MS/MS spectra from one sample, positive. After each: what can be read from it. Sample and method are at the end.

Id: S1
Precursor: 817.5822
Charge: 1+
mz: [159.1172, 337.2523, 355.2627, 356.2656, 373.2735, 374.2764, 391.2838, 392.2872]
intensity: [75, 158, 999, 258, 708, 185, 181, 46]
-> Composition C48H81O10+; not identified further. Likely class: Steroids and steroid derivatives. It comes off at 5.0 min.
Ranked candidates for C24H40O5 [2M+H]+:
- 30% cholic acid, CC(CCC(=O)O)C1CCC2C3C(O)CC4CC(O)CCC4(C)C3CC(O)C12C
- 70% other
Peak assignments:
- m/z 159.1172 C12H15+
- m/z 337.2523 C24H33O+
- m/z 355.2627 C24H35O2+
- m/z 373.2735 C24H37O3+
- m/z 391.2838 C24H39O4+

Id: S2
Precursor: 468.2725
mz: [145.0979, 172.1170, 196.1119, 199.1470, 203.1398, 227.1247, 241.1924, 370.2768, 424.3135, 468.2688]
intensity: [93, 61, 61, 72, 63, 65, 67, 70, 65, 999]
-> Unassigned. It comes off at 5.1 min.

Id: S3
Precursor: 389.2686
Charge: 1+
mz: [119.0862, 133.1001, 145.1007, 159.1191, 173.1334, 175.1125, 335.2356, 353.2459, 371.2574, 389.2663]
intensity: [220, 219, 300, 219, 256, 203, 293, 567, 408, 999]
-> Composition C24H37O4+; not identified further. Likely class: Steroids and steroid derivatives. May be an in-source fragment. It comes off at 5.1 min.
Peak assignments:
- m/z 119.0862 C9H11+
- m/z 145.1007 C11H13+
- m/z 173.1334 C13H17+
- m/z 175.1125 C12H15O+
- m/z 335.2356 C24H31O+ loss of 3 H2O
- m/z 353.2459 C24H33O2+ loss of 2 H2O
- m/z 371.2574 C24H35O3+ loss of H2O
- m/z 389.2663 C24H37O4+ (precursor)

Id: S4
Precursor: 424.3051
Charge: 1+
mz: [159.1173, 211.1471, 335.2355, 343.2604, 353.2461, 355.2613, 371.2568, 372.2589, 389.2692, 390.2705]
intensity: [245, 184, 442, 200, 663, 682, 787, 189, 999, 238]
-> C24H42NO5+; most likely C24H38O5 as [M+NH4]+. No structure assigned. Likely class: Steroids and steroid derivatives. It comes off at 5.2 min.
Ranked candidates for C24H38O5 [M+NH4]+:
- 10% CC(CCC(=O)O)C1CCC2C3C(=O)C(O)C4CC(O)CCC4(C)C3CCC12C
- 6% CC1CC(=O)C(C)(CCC(=O)O)C2CCC3(C)C(C(C)CCC(=O)O)CCC3C12
- 4% 3-alpha-7-beta-12-keto, CC(CCC(=O)O)C1CCC2C3C(O)CC4CC(O)CCC4(C)C3CC(=O)C12C
- 4% 3alpha,9alpha-Dihydroxy-11-oxo-5beta-cholan-24-oic Acid, CC(CCC(=O)O)C1CCC2C3CCC4CC(O)CCC4(C)C3(O)C(=O)CC12C
- 76% other
Peak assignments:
- m/z 159.1173 C12H15+
- m/z 211.1471 C16H19+
- m/z 335.2355 C24H31O+ loss of H11NO4
- m/z 353.2461 C24H33O2+ loss of H9NO3
- m/z 371.2568 C24H35O3+ loss of 2 H2O + NH3
- m/z 389.2692 C24H37O4+ loss of H2O + NH3

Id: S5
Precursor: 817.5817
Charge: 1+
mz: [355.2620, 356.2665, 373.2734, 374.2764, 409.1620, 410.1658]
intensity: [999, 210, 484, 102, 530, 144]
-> Composition C48H81O10+; not identified further. Likely class: Steroids and steroid derivatives. It comes off at 5.2 min.
Ranked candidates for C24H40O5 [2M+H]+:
- 30% cholic acid, CC(CCC(=O)O)C1CCC2C3C(O)CC4CC(O)CCC4(C)C3CC(O)C12C
- 6% avicholic acid, CC(CCC(=O)O)C1C(O)CC2C3C(O)CC4CC(O)CCC4(C)C3CCC21C
- 5% 1,3,12-Trihydroxycholan-24-oic acid, CC(CCC(=O)O)C1CCC2C3CCC4CC(O)CC(O)C4(C)C3CC(O)C12C
- 4% Cygnocholic acid, CC(CCC(=O)O)C1CC(O)C2C3C(O)CC4CC(O)CCC4(C)C3CCC12C
- 3% 6a,12a-Dihydroxylithocholic acid, CC(CCC(=O)O)C1CCC2C3CC(O)C4CC(O)CCC4(C)C3CC(O)C12C
- 52% other
Peak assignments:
- m/z 355.2620 C24H35O2+
- m/z 373.2734 C24H37O3+

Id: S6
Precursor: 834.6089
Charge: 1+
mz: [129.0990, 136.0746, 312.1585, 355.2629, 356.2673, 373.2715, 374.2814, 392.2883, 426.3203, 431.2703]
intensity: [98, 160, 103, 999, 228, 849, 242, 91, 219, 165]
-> Composition C48H84NO10+; not identified further. It comes off at 5.2 min.
Peak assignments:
- m/z 312.1585 C19H22NO3+
- m/z 355.2629 C24H35O2+
- m/z 374.2814 C24H38O3+•
- m/z 426.3203 C24H44NO5+

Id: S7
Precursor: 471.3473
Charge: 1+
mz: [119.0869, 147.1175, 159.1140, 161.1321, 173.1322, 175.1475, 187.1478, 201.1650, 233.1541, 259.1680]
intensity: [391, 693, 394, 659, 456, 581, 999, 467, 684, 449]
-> C30H47O4+; most likely C30H46O4 as [M+H]+. No structure assigned. It comes off at 5.5 min.
Peak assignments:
- m/z 147.1175 C11H15+
- m/z 161.1321 C12H17+
- m/z 173.1322 C13H17+
- m/z 175.1475 C13H19+
- m/z 187.1478 C14H19+
- m/z 233.1541 C15H21O2+
- m/z 259.1680 C17H23O2+

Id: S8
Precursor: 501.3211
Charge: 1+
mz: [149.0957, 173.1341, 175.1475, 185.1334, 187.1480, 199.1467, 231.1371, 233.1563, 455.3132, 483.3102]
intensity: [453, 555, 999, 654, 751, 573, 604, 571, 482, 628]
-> Composition C30H45O6+; not identified further. It comes off at 5.6 min.
Peak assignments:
- m/z 149.0957 C10H13O+
- m/z 175.1475 C13H19+
- m/z 185.1334 C14H17+
- m/z 187.1480 C14H19+
- m/z 231.1371 C15H19O2+
- m/z 483.3102 C30H43O5+ loss of H2O

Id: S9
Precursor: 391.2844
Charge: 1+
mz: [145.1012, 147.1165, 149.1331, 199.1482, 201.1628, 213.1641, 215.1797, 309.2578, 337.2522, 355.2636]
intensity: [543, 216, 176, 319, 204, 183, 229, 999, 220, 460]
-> [M+H]+, C24H38O4, CC(CCC(=O)O)C1CCC2C3CCC4CC(O)CCC4(C)C3CC(=O)C12C, 12-Ketolithocholic acid [level 2]. It comes off at 5.7 min.
Peak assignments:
- m/z 145.1012 C11H13+
- m/z 147.1165 C11H15+
- m/z 149.1331 C11H17+
- m/z 199.1482 C15H19+ loss of C9H20O4
- m/z 201.1628 C15H21+ loss of C9H18O4
- m/z 213.1641 C16H21+ loss of C8H18O4
- m/z 215.1797 C16H23+ loss of C8H16O4
- m/z 309.2578 C23H33+ loss of CH6O4
- m/z 337.2522 C24H33O+ loss of 3 H2O
- m/z 355.2636 C24H35O2+ loss of 2 H2O

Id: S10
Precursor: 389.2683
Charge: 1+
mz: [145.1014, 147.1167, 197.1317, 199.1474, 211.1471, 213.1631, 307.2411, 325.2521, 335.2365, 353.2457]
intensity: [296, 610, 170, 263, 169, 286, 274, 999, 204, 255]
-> Composition C24H37O4+; not identified further. Likely class: Steroids and steroid derivatives. It comes off at 5.7 min.
Peak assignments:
- m/z 145.1014 C11H13+
- m/z 147.1167 C11H15+
- m/z 197.1317 C15H17+ loss of C9H20O4
- m/z 199.1474 C15H19+ loss of C9H18O4
- m/z 211.1471 C16H19+ loss of C8H18O4
- m/z 213.1631 C16H21+ loss of C8H16O4
- m/z 307.2411 C23H31+ loss of CH6O4
- m/z 325.2521 C23H33O+ loss of CH2O2 + H2O
- m/z 335.2365 C24H31O+ loss of 3 H2O

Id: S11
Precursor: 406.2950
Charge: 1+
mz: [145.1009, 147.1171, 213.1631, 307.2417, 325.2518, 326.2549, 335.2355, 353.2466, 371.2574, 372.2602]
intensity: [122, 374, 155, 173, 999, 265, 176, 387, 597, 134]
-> C24H40NO4+; most likely C24H36O4 as [M+NH4]+. No structure assigned. Likely class: Steroids and steroid derivatives. It comes off at 5.7 min.
Ranked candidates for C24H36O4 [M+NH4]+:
- 45% 3,12-Diketocholanic acid, CC(CCC(=O)O)C1CCC2C3CCC4CC(=O)CCC4(C)C3CC(=O)C12C
- 7% 3,7-Diketocholanic acid, CC(CCC(=O)O)C1CCC2C3C(=O)CC4CC(=O)CCC4(C)C3CCC12C
- 48% other
Peak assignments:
- m/z 145.1009 C11H13+
- m/z 147.1171 C11H15+
- m/z 213.1631 C16H21+ loss of C8H19NO4
- m/z 307.2417 C23H31+ loss of CH9NO4
- m/z 325.2518 C23H33O+ loss of CH7NO3
- m/z 335.2355 C24H31O+ loss of H9NO3
- m/z 353.2466 C24H33O2+ loss of 2 H2O + NH3
- m/z 371.2574 C24H35O3+ loss of H2O + NH3

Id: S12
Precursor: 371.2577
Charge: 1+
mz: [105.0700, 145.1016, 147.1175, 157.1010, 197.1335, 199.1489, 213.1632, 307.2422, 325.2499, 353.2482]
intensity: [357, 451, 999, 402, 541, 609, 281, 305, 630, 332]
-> Composition C24H35O3+; not identified further. Likely class: Steroids and steroid derivatives. It comes off at 5.7 min.
Ranked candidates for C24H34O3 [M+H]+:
- 10% CC(CCC(=O)O)C1CCC2C3C=CC4C=CCCC4(C)C3CC(=O)C12C (in silico)
- 4% 3-Oxo-5beta-chola-8(14),11-dien-24-oic Acid, CC(CCC(=O)O)C1CCC2=C3CCC4CC(=O)CCC4(C)C3C=CC21C
- 86% other
Peak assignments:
- m/z 105.0700 C8H9+
- m/z 145.1016 C11H13+
- m/z 147.1175 C11H15+
- m/z 157.1010 C12H13+
- m/z 199.1489 C15H19+ loss of C9H16O3
- m/z 213.1632 C16H21+ loss of C8H14O3
- m/z 307.2422 C23H31+ loss of CH2O2 + H2O
- m/z 353.2482 C24H33O2+ loss of H2O

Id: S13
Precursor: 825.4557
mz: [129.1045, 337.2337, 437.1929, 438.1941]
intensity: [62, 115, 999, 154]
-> No confident match or formula. It comes off at 5.8 min.

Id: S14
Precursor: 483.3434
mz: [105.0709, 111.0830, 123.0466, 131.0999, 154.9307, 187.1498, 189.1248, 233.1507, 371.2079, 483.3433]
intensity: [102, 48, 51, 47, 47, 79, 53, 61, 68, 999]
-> No confident match or formula. It comes off at 5.8 min.

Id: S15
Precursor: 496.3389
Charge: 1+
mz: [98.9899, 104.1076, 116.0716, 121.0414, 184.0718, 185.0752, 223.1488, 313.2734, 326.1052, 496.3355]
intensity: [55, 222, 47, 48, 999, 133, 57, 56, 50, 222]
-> Level 3: LPC 16:0 | C24H50NO7P | [M+H]+. It comes off at 6.6 min.
Peak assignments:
- m/z 104.1076 C5H14NO+
- m/z 223.1488 C17H19+
- m/z 313.2734 C19H37O3+ loss of C5H14NO4P
- m/z 496.3355 C24H51NO7P+ (precursor)

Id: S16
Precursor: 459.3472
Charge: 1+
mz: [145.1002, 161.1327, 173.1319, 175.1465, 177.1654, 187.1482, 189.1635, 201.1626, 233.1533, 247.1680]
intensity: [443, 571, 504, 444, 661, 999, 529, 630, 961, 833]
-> C29H47O4+; most likely C29H46O4 as [M+H]+. No structure assigned. Likely class: Prenol lipids. It comes off at 6.7 min.
Peak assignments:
- m/z 145.1002 C11H13+
- m/z 161.1327 C12H17+
- m/z 173.1319 C13H17+
- m/z 187.1482 C14H19+
- m/z 189.1635 C14H21+
- m/z 233.1533 C15H21O2+
- m/z 247.1680 C16H23O2+

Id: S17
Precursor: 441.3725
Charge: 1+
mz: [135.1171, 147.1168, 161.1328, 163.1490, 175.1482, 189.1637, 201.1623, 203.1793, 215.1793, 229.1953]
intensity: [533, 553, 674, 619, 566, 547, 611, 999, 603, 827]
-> [M+H]+, C30H48O2, CC1(C)C=CC2(C)CCC3(C)C(=CCC4C5(C)CCC(O)C(C)(CO)C5CCC43C)C2C1, Soyaspongenol C [level 2]. It comes off at 7.3 min.
Peak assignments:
- m/z 135.1171 C10H15+
- m/z 147.1168 C11H15+
- m/z 161.1328 C12H17+
- m/z 163.1490 C12H19+
- m/z 175.1482 C13H19+
- m/z 189.1637 C14H21+
- m/z 203.1793 C15H23+
- m/z 215.1793 C16H23+
- m/z 229.1953 C17H25+

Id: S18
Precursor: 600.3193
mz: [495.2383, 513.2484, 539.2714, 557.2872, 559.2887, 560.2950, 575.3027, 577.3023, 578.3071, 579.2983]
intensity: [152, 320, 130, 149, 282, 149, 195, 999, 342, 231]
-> Not annotated. It comes off at 7.5 min.

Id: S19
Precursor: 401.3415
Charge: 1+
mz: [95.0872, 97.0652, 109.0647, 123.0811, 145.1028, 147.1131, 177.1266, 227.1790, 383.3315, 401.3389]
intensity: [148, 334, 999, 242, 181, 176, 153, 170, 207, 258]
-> Composition C27H45O2+; not identified further. Likely class: Steroids and steroid derivatives. It comes off at 8.1 min.
Ranked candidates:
- 5% 3-oxocholest-4-en-26-ol, CC(CO)CCCC(C)C1CCC2C3CCC4=CC(=O)CCC4(C)C3CCC12C as [M+H]+
- 5% 7-alpha-hydroxy-4-cholesten-3-one, CC(C)CCCC(C)C1CCC2C3C(O)CC4=CC(=O)CCC4(C)C3CCC12C as [M+H]+
- 4% CC(C)CCCC(C)C1(O)CCC2C3CCC4=CC(=O)CCC4(C)C3CCC21C as [M+H]+
- 3% cholest-5-ene-3beta,7alpha,26-triol, CC(CO)CCCC(C)C1CCC2C3C(O)C=C4CC(O)CCC4(C)C3CCC12C as [M+H-H2O]+
- 83% other
Peak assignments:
- m/z 97.0652 C6H9O+
- m/z 109.0647 C7H9O+
- m/z 123.0811 C8H11O+
- m/z 177.1266 C12H17O+
- m/z 227.1790 C17H23+ loss of C10H22O2
- m/z 383.3315 C27H43O+ loss of H2O
- m/z 401.3389 C27H45O2+ (precursor)

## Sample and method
Organism or sample type: Mus musculus
Mass spectrometer: impact
Study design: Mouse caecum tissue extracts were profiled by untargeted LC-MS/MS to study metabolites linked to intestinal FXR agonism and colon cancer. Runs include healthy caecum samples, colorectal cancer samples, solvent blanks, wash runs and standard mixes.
Sample: method: C18 RP-UHPLC, Bruker Maxis Impact, positive ESI; extract: methanol-water (1:1); health: healthy; material: caecum tissue
Data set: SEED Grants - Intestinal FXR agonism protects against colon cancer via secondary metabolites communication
Tags: SEED Grants, Mouse, GNPS, Metabolomics
Repository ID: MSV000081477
